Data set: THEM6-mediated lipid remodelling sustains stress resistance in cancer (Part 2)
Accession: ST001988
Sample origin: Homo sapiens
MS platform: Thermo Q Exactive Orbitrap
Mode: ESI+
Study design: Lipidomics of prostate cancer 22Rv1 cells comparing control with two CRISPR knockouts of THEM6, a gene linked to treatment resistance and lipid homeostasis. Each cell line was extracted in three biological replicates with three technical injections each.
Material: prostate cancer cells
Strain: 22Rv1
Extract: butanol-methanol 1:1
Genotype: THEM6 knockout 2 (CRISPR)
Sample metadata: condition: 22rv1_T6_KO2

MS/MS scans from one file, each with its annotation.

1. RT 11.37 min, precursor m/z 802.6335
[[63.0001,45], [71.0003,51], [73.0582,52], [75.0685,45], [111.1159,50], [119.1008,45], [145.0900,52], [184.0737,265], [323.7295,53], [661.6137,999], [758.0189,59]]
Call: Ion formula C45H89NO8P+; adduct and structure open. Class: Glycerophospholipids.

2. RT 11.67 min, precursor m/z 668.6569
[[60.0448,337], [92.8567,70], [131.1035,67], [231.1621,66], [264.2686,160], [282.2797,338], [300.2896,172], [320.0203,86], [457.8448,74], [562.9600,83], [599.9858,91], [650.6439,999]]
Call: C42H86NO4+ fits the precursor and fragments; [M+H]+ of C42H85NO4. Structure not assigned.

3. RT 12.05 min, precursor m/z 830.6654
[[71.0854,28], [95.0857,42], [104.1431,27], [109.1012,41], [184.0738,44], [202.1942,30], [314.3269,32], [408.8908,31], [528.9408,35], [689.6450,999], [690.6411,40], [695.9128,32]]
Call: PE 42:1, C47H92NO8P, [M+H]+; phosphatidylethanolamine by its class-specific fragments.

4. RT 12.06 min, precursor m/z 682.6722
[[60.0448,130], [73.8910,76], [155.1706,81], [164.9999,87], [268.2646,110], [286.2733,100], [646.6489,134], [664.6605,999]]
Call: Ion C43H88NO4+, likely [M+H]+ of C43H87NO4; structure open. Class: Sphingolipids.

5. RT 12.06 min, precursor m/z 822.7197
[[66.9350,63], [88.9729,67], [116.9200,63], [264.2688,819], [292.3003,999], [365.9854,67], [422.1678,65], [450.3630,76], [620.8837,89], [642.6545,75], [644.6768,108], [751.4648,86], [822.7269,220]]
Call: Ion C50H96NO7+, likely [M+H-H2O]+ of C50H97NO8; structure open.

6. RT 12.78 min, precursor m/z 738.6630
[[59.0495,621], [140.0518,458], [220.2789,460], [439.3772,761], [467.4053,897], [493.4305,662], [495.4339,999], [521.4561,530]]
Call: [M+NH4]+ of TG 42:1, C45H84O6 (rule-based lipid annotation).

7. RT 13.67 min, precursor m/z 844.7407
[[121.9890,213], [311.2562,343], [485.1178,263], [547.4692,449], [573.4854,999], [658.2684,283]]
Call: Level 3: TG 50:4 | C53H94O6 | [M+NH4]+.

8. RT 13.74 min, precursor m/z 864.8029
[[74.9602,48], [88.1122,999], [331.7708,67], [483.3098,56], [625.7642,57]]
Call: Ion formula C54H106NO6+; adduct and structure open.

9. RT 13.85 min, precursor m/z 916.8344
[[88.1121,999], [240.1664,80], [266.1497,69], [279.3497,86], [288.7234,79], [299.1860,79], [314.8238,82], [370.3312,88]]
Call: Ion formula C58H110NO6+; adduct and structure open. Class: Glycerolipids.

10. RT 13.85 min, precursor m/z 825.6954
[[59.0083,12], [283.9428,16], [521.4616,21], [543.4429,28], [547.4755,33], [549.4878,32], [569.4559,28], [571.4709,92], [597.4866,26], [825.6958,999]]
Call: Ion C51H94NaO6+, likely [M+Na]+ of C51H94O6; structure open. Class: Glycerolipids.

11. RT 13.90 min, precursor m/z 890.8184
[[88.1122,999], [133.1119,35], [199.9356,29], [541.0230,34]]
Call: Ion formula C56H108NO6+; adduct and structure open.

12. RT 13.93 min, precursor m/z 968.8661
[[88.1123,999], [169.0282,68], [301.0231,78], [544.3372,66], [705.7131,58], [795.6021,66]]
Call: Ion formula C62H114NO6+; adduct and structure open. Class: Glycerolipids.

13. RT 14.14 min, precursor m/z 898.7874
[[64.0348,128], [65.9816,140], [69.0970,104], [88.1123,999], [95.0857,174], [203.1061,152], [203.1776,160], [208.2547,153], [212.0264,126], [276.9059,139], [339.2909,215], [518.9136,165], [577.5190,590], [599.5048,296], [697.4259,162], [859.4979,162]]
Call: Ion formula C57H104NO6+; adduct and structure open. Class: Glycerolipids.

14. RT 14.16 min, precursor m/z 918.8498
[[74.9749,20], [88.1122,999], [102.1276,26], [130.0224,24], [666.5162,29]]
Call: Ion formula C58H112NO6+; adduct and structure open. Class: Glycerolipids.

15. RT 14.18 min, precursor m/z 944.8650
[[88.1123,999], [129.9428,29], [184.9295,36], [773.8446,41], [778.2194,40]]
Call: Ion formula C60H114NO6+; adduct and structure open. Class: Glycerolipids.

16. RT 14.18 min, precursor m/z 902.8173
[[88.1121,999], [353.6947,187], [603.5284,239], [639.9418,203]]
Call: Ion formula C57H108NO6+; adduct and structure open. Class: Glycerolipids.

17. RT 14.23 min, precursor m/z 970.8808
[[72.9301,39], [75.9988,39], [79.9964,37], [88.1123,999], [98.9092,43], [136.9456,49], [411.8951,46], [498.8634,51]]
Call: Ion formula C62H116NO6+; adduct and structure open. Class: Glycerolipids.

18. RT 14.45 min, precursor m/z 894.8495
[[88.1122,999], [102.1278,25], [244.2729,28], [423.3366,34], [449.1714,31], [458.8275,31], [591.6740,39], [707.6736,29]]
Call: Ion formula C56H112NO6+; adduct and structure open.

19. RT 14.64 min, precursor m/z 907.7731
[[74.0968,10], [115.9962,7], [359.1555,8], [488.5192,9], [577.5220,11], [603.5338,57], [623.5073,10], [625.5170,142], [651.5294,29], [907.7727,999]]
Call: Ion formula probably C57H104NaO6+.

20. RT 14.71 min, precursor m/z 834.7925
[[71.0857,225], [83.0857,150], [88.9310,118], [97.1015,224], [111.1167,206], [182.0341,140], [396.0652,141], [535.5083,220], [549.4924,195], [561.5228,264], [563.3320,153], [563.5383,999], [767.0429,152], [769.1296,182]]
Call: Level 3: C53H100O5 | [M+NH4]+ | TG O-50:2 or isomer. Only the total of carbons and double bonds is known. (ether triacylglycerol)

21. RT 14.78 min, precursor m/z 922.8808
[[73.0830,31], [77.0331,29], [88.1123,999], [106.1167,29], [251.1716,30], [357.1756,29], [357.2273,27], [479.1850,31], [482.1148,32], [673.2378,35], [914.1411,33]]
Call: Ion formula C58H116NO6+; adduct and structure open. Class: Glycerolipids.

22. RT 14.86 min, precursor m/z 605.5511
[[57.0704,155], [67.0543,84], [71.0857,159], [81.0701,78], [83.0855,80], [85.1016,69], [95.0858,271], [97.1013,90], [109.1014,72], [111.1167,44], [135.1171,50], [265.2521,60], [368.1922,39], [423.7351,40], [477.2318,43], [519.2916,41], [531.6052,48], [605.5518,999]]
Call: Ion C39H73O4+, likely [M+H-H2O]+ of C39H74O5; structure open. Class: Glycerolipids.

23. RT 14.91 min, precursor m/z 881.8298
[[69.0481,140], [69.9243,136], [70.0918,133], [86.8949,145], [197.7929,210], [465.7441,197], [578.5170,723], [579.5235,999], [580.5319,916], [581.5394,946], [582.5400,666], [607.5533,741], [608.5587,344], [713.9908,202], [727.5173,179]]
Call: Unknown.

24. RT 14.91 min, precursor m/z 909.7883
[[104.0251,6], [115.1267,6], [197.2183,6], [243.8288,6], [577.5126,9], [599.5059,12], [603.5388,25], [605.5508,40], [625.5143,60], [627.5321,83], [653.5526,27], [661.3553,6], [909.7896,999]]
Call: Ion formula probably C57H106NaO6+.

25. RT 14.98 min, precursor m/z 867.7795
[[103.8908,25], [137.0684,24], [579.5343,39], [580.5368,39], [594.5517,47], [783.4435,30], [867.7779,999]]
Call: Unassigned.

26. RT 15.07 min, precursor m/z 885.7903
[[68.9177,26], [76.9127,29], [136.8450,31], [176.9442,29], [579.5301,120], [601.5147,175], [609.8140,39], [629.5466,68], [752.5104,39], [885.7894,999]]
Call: Not annotated.

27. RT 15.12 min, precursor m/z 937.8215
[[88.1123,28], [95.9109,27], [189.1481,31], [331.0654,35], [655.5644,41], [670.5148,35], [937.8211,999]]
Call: Ion formula probably C59H110NaO6+.

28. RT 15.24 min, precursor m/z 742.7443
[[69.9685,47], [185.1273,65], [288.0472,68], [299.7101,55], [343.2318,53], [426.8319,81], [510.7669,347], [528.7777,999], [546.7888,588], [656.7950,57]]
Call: Not annotated.

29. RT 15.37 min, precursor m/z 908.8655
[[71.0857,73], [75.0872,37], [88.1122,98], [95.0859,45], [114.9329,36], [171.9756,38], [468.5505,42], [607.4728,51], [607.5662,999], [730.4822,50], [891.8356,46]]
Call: triacylglycerol; TG 54:0; C57H110O6; [M+NH4]+.
